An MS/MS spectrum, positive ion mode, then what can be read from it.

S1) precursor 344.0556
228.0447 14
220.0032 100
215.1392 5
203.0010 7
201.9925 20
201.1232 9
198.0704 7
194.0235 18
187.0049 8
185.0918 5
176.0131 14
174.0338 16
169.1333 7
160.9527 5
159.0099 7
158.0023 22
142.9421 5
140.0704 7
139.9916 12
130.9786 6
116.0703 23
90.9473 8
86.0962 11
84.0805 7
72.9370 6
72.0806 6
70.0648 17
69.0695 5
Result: Level 4: C12H13N3O7S | [M+H]+. Eluted at 2.9 min.
Annotated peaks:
  m/z 228.0447 C8H10N3O3S+
  m/z 220.0032 C5H6N3O5S+
  m/z 203.0010 C7H7O5S+
  m/z 201.9925 C5H4N3O4S+
  m/z 198.0704 C8H12N3OS+
  m/z 194.0235 C4H8N3O4S+
  m/z 174.0338 C5H8N3O2S+
  m/z 158.0023 C4H4N3O2S+
  m/z 140.0704 C7H10NO2+
  m/z 139.9916 C4H2N3OS+
  m/z 116.0703 C5H10NO2+
  m/z 84.0805 C5H10N+
  m/z 72.0806 C4H10N+
  m/z 70.0648 C4H8N+
  m/z 69.0695 C5H9+

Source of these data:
Sample origin: Streptomyces coelicolor
Mass spectrometer: Orbitrap ID-X
Preparation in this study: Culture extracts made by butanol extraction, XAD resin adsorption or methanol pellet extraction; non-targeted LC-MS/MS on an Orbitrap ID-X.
Extract: butanol
Method: Orbitrap ID-X LC-MS/MS
Study: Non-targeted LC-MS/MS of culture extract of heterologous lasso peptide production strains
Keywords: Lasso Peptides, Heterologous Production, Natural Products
